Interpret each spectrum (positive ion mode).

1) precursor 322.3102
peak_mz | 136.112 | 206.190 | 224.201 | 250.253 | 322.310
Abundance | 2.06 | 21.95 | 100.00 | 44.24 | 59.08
annotation | - | C14H24N+ | C14H26NO+ loss of C7H14 | C17H32N+ loss of C4H8O | C21H40NO+ (precursor)
Annotation: Ion formula C21H40NO+; adduct and structure open. tR 4.1 min.

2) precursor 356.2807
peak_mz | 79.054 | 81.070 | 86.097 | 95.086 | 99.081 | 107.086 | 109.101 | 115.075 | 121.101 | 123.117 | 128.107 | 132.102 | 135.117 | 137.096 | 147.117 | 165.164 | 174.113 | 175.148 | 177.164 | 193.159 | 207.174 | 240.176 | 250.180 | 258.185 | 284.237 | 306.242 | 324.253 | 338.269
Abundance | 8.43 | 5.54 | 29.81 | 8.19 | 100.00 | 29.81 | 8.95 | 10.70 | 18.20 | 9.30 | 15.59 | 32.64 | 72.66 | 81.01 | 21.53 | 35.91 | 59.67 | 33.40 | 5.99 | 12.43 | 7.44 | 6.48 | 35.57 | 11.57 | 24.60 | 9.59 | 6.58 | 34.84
annotation | C6H7+ | C6H9+ | C5H12N+ | C7H11+ | C6H11O+ | C8H11+ | C8H13+ | C6H11O2+ | C9H13+ | C9H15+ | C7H14NO+ | C6H14NO2+ | C10H15+ | C9H13O+ | C11H15+ | C12H21+ | C8H16NO3+ | C13H19+ | C13H21+ | C13H21O+ | C14H23O+ | C17H22N+ | - | C17H24NO+ loss of C3H14O3 | C20H30N+ loss of H8O4 | C19H32NO2+ loss of CH6O2 | C19H34NO3+ loss of CH4O | C20H36NO3+ loss of H2O
Annotation: C20H38NO4+; most likely C20H37NO4 as [M+H]+. No structure assigned. tR 3.9 min.

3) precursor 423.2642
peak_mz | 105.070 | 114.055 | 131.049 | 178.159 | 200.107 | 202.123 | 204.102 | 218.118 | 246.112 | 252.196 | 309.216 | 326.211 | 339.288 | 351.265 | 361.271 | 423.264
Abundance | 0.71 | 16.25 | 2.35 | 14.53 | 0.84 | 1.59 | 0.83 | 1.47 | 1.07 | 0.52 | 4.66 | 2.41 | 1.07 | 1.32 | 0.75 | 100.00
annotation | C8H9+ | C5H8NO2+ | C9H7O+ | C12H20N+ | C13H14NO+ | C13H16NO+ | C12H14NO2+ | C13H16NO2+ | C14H16NO3+ | - | C17H29N2O3+ | C21H28NO2+ loss of C5H7NO | - | - | - | C26H35N2O3+ (precursor)
Annotation: Ion formula C26H35N2O3+; adduct and structure open. tR 3.9 min.

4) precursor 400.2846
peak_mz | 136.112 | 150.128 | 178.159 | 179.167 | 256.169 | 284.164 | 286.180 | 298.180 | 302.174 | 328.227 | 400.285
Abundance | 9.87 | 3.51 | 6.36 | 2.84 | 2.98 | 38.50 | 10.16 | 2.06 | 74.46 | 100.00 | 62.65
annotation | C9H14N+ | - | C12H20N+ | - | - | C18H22NO2+ | C18H24NO2+ | - | C18H24NO3+ loss of C7H14 | C21H30NO2+ loss of C4H8O | C25H38NO3+ (precursor)
Annotation: Ion formula C25H38NO3+; adduct and structure open. tR 3.9 min.

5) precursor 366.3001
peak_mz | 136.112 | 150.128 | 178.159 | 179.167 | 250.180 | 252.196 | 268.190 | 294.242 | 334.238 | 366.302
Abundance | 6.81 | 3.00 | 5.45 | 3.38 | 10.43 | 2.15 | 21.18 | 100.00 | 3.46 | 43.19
annotation | C9H14N+ | - | C12H20N+ | - | C15H24NO2+ | - | C15H26NO3+ loss of C7H14 | C18H32NO2+ loss of C4H8O | - | C22H40NO3+ (precursor)
Annotation: Ion formula C22H40NO3+; adduct and structure open. tR 3.8 min.

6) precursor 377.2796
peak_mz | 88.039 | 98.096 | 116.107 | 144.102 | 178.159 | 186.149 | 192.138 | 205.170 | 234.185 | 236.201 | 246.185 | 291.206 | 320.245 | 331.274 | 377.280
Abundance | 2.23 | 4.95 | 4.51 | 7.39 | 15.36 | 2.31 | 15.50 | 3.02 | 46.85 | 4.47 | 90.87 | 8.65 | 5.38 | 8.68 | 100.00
annotation | - | C6H12N+ | C6H14NO+ | C7H14NO2+ | C12H20N+ | - | C12H18NO+ | - | C15H24NO+ | C15H26NO+ | C16H24NO+ | C17H27N2O2+ loss of C5H10O | - | C21H35N2O+ loss of CH2O2 | C22H37N2O3+ (precursor)
Annotation: C22H37N2O3+; most likely C22H36N2O3 as [M+H]+. No structure assigned. tR 3.7 min.

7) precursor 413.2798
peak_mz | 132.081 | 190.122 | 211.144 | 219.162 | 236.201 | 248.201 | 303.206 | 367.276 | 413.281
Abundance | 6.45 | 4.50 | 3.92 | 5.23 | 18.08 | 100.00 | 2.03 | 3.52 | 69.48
annotation | C9H10N+ | C12H16NO+ | - | - | C15H26NO+ | C16H26NO+ | - | - | C25H37N2O3+ (precursor)
Annotation: C25H37N2O3+; most likely C25H36N2O3 as [M+H]+. No structure assigned. tR 3.6 min.

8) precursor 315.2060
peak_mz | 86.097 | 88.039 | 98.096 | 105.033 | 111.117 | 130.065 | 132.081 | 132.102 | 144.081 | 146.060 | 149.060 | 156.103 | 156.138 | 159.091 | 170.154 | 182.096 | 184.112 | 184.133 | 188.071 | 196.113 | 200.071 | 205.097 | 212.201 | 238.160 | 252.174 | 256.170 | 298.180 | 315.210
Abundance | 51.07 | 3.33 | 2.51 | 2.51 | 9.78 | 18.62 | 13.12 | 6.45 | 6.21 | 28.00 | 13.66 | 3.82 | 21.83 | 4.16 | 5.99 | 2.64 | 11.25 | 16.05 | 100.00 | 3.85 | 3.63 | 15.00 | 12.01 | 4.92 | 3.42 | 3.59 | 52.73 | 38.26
annotation | - | - | - | - | C8H15+ | C9H8N+ | C9H10N+ | - | C10H10N+ | C9H8NO+ | - | - | C9H18NO+ | C10H11N2+ | - | C13H12N+ | - | C10H18NO2+ | C11H10NO2+ | - | C12H10NO2+ | C11H13N2O2+ | - | C17H20N+ loss of C2H7NO2 | C18H22N+ loss of CH5NO2 | C17H22NO+ loss of C2H5NO | C19H24NO2+ loss of NH3 | C19H27N2O2+ (precursor)
Annotation: C19H26N2O2, [M+H]+: *NC(Cc1c[nH]c2ccccc12)C(=O)O with * = one 8:1 alkyl chain or an isomer (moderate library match). Double-bond position and branching are not determined. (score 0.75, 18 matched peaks). tR 3.6 min.

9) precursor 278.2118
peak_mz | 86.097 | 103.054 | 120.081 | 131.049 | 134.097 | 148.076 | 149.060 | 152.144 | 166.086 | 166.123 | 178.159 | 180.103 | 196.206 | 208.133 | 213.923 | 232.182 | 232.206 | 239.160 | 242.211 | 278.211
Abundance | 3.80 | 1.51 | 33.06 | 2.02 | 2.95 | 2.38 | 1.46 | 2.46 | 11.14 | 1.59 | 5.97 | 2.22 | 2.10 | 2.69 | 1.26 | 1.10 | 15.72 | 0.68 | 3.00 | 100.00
annotation | C5H12N+ | C8H7+ | C8H10N+ | C9H7O+ | C9H12N+ | C9H10NO+ | C9H9O2+ | C10H18N+ | C9H12NO2+ | C10H16NO+ | C12H20N+ | C10H14NO2+ loss of C7H14 | C13H26N+ loss of C4H2O2 | C12H18NO2+ loss of C5H10 | - | - | C16H26N+ loss of CH2O2 | - | - | C17H28NO2+ (precursor)
Annotation: C17H28NO2+; most likely C17H27NO2 as [M+H]+. No structure assigned. tR 3.6 min.

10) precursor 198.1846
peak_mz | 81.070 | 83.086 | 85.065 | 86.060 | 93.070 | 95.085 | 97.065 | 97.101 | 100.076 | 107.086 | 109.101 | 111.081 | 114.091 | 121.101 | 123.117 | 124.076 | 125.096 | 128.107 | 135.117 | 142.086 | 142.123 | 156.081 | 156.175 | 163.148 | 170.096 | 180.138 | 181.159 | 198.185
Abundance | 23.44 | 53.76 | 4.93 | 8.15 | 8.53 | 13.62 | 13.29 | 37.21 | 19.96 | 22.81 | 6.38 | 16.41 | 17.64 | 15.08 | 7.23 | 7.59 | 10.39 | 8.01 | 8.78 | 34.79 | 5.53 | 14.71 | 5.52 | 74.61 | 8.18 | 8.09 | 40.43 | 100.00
annotation | C6H9+ | C6H11+ | C5H9O+ | C4H8NO+ | C7H9+ | C7H11+ | C6H9O+ | C7H13+ | C5H10NO+ loss of C7H14 | C8H11+ loss of C4H13NO | C8H13+ loss of C4H11NO | C7H11O+ loss of C5H13N | C6H12NO+ loss of C6H12 | C9H13+ loss of C3H11NO | C9H15+ loss of C3H9NO | - | C8H13O+ loss of C4H11N | C7H14NO+ loss of C5H10 | C10H15+ loss of C2H9NO | - | C8H16NO+ loss of C4H8 | - | - | C12H19+ loss of H2O + NH3 | - | - | C12H21O+ loss of NH3 | C12H24NO+ (precursor)
Annotation: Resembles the [M+H-H2O]+ spectrum of 3-hydroxylauric acid (CCCCCCCCCC(O)CC(=O)O, m/z 199.1693); the precursor differs by +HN -O. That gives C12H24NO+. Likely change: O replaced by NH (such as acid to amide). The link is tentative. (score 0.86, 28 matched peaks). tR 3.7 min.

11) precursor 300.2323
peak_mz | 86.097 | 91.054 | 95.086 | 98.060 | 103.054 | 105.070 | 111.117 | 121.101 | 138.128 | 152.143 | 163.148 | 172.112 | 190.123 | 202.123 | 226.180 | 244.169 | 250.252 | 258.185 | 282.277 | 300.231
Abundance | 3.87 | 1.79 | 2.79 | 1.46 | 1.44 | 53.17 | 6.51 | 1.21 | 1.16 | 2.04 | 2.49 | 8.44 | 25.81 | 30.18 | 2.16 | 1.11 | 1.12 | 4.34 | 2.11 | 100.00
annotation | C5H12N+ | - | C7H11+ | - | - | C8H9+ | C8H15+ | - | - | - | C12H19+ | C12H14N+ | C12H16NO+ | C13H16NO+ loss of C7H14 | - | - | - | C17H24NO+ loss of C3H6 | - | C20H30NO+ (precursor)
Annotation: Ion formula C20H30NO+; adduct and structure open. tR 4.0 min.

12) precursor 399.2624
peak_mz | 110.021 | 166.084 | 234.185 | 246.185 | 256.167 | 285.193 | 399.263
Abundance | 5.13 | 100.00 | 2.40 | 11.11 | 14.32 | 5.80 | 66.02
annotation | C3H5NNaO2+ | C7H13NNaO2+ | - | C16H24NO+ | C15H23NNaO+ | C16H26N2NaO+ | C22H36N2NaO3+ (precursor)
Annotation: C22H36N2NaO3+; most likely C22H36N2O3 as [M+Na]+. No structure assigned. This ion alone may not settle the call. tR 3.9 min.

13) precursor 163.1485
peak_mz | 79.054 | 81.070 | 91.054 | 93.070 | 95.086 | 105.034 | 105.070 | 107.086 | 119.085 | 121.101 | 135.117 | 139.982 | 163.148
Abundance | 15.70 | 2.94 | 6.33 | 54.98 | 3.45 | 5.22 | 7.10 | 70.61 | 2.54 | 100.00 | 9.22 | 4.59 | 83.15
annotation | C6H7+ loss of C6H12 | - | C7H7+ loss of C5H12 | C7H9+ loss of C5H10 | - | - | C8H9+ loss of C4H10 | C8H11+ loss of C4H8 | - | C9H13+ loss of C3H6 | C10H15+ loss of C2H4 | - | C12H19+ (precursor)
Annotation: Ion formula C12H19+; adduct and structure open. May be an in-source fragment. tR 3.7 min.

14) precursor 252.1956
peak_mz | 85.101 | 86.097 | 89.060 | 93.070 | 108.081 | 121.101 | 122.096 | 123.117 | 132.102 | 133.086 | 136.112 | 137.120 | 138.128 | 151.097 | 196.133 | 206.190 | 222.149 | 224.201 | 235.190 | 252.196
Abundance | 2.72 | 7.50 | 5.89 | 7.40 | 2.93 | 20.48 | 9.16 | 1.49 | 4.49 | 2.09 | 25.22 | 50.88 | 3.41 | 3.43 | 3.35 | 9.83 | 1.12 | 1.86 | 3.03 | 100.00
annotation | C6H13+ | C5H12N+ | - | C7H9+ | C7H10N+ | C9H13+ | C8H12N+ | - | C6H14NO2+ | - | C9H14N+ | - | C9H16N+ | - | C11H18NO2+ loss of C4H8 | C14H24N+ loss of CH2O2 | - | - | - | C15H26NO2+ (precursor)
Annotation: Ion formula C15H26NO2+; adduct and structure open. tR 3.8 min.

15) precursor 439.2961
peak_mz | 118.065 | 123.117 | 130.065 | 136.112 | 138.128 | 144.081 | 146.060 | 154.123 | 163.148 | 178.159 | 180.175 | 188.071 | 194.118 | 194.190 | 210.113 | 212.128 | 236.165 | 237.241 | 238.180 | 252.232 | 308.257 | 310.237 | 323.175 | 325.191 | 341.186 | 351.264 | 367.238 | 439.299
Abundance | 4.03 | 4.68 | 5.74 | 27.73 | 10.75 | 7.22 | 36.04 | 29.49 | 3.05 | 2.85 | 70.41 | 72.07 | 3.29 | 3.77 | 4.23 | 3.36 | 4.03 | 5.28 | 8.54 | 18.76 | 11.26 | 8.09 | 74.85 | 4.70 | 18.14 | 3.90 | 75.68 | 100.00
annotation | C8H8N+ | C9H15+ | C9H8N+ | C9H14N+ | C9H16N+ | C10H10N+ | C9H8NO+ | C9H16NO+ | C12H19+ | - | C12H22N+ | C11H10NO2+ | C11H16NO2+ | C13H24N+ | C11H16NO3+ | C11H18NO3+ | C14H22NO2+ | - | C14H24NO2+ | C16H30NO+ | C19H34NO2+ | C18H32NO3+ | C20H23N2O2+ | C20H25N2O2+ | C20H25N2O3+ loss of C7H14 | C20H35N2O3+ loss of C7H4 | C23H31N2O2+ loss of C4H8O | C27H39N2O3+ (precursor)
Annotation: Ion formula C27H39N2O3+; adduct and structure open. tR 3.9 min.

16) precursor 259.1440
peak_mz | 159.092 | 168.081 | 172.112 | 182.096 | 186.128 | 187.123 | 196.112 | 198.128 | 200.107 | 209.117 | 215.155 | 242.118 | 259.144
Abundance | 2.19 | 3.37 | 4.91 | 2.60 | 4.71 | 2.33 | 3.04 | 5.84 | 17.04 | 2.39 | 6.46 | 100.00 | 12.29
annotation | C10H11N2+ | - | C12H14N+ loss of C3H5NO2 | - | C13H16N+ loss of C2H3NO2 | - | C14H14N+ loss of CH5NO2 | C14H16N+ loss of CH3NO2 | C13H14NO+ loss of C2H5NO | - | - | C15H16NO2+ loss of NH3 | C15H19N2O2+ (precursor)
Annotation: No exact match. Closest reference: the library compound, O=C(O)CNCc1c[nH]c2ccccc12 ([M+H]+ 205.0972), shifted by +54.0470 (+C4H6). So [M+H]+ of C15H18N2O2. Treat the relationship as a lead only. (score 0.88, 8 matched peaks). tR 4.0 min.

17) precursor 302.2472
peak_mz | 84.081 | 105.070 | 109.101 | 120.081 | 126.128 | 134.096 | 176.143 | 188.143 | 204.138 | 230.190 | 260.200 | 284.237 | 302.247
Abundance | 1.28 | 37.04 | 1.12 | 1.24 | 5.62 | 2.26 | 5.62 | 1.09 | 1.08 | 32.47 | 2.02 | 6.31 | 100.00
annotation | - | C8H9+ | - | - | C8H16N+ | C9H12N+ | C12H18N+ | - | - | C16H24N+ loss of C4H8O | C17H26NO+ loss of C3H6 | C20H30N+ loss of H2O | C20H32NO+ (precursor)
Annotation: Ion formula C20H32NO+; adduct and structure open. tR 3.8 min.

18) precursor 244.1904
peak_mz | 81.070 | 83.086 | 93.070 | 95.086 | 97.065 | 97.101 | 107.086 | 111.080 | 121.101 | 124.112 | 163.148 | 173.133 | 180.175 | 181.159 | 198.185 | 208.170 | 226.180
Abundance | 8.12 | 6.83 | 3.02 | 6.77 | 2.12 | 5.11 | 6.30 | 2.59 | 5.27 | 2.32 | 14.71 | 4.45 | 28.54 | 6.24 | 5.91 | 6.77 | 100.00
annotation | C6H9+ | C6H11+ | - | C7H11+ | - | C7H13+ | C8H11+ | - | C9H13+ | - | C12H19+ loss of CH7NO3 | C13H17+ loss of H9NO3 | C12H22N+ loss of CH2O2 + H2O | C12H21O+ loss of CH5NO2 | C12H24NO+ loss of CH2O2 | C13H22NO+ loss of 2 H2O | C13H24NO2+ loss of H2O
Annotation: C13H26NO3+; most likely C13H25NO3 as [M+H]+. No structure assigned. tR 3.7 min.
Structure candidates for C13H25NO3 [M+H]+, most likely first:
  0.21 13-amino-13-oxotridecanoic acid, NC(=O)CCCCCCCCCCCC(=O)O (in silico)
  0.79 none of these

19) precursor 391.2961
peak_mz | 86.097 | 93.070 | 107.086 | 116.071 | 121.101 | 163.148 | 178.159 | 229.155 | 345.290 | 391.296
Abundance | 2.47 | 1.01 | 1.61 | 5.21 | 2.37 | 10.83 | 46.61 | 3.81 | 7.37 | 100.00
annotation | C5H12N+ | - | - | C5H10NO2+ | C9H13+ | C12H19+ | C12H20N+ | C11H21N2O3+ | C22H37N2O+ loss of CH2O2 | C23H39N2O3+ (precursor)
Annotation: C23H39N2O3+; most likely C23H38N2O3 as [M+H]+. No structure assigned. tR 4.0 min.

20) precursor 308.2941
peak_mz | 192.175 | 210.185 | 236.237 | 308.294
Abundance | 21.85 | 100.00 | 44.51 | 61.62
annotation | C13H22N+ | C13H24NO+ loss of C7H14 | C16H30N+ loss of C4H8O | C20H38NO+ (precursor)
Annotation: C20H38NO+; most likely C20H37NO as [M+H]+. No structure assigned. tR 3.7 min.
Structure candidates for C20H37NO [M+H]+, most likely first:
  0.10 7-[hex-5-ynyl(2-methylhexyl)amino]heptan-2-one, C#CCCCCN(CCCCCC(C)=O)CC(C)CCCC
  0.05 2-[6-(2-butylcyclopentyl)hexyl]-4,4-dimethyl-5H-1,3-oxazole, CCCCC1CCCC1CCCCCCC1=NC(C)(C)CO1
  0.04 4,4-dimethyl-2-[(E)-pentadec-8-enyl]-5H-1,3-oxazole, CCCCCCC=CCCCCCCCC1=NC(C)(C)CO1
  0.81 none of these

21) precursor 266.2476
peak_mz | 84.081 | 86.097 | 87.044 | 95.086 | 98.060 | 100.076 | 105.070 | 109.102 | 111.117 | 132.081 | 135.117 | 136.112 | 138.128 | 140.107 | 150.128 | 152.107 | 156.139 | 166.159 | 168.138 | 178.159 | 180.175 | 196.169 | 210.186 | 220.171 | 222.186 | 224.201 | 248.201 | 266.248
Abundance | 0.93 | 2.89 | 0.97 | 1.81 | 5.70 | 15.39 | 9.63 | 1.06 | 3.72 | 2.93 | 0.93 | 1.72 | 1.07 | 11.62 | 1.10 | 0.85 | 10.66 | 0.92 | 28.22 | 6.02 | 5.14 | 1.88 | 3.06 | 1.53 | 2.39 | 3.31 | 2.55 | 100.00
annotation | - | C5H12N+ | - | C7H11+ | C5H8NO+ | C5H10NO+ | C8H9+ | - | C8H15+ | - | - | C9H14N+ | - | C8H14NO+ | - | - | C9H18NO+ | - | C10H18NO+ loss of C7H14 | C12H20N+ loss of C5H12O | C12H22N+ loss of C5H10O | C12H22NO+ loss of C5H10 | C13H24NO+ loss of C4H8 | - | C14H24NO+ loss of C3H8 | C14H26NO+ loss of C3H6 | - | C17H32NO+ (precursor)
Annotation: Ion formula C17H32NO+; adduct and structure open. tR 3.9 min.

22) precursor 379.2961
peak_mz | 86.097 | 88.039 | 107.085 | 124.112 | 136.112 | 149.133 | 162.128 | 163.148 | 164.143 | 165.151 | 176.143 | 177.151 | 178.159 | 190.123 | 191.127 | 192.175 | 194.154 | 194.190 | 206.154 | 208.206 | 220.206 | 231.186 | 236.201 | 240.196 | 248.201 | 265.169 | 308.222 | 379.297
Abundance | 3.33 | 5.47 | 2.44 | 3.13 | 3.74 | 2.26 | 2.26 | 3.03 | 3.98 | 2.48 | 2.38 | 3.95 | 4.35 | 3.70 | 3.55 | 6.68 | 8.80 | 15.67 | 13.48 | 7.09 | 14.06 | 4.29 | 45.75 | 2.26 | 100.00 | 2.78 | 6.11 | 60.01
annotation | - | C3H6NO2+ | - | - | - | - | - | - | - | - | - | - | C12H20N+ | - | - | C13H22N+ | C12H20NO+ | C13H24N+ | C13H20NO+ | C14H26N+ | C15H26N+ | C15H23N2+ | C15H26NO+ | - | C16H26NO+ | - | C18H30NO3+ loss of C4H9N | C22H39N2O3+ (precursor)
Annotation: C22H39N2O3+; most likely C22H38N2O3 as [M+H]+. No structure assigned. tR 4.0 min.

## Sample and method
Sample origin: Amycolatopsis
MS platform: Q-Exactive
Study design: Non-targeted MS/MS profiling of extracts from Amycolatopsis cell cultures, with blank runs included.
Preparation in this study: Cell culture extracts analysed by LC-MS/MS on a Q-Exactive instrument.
This injection: method: Q-Exactive LC-MS/MS; material: cell culture extract
Study: Amycolatopsis Extracts
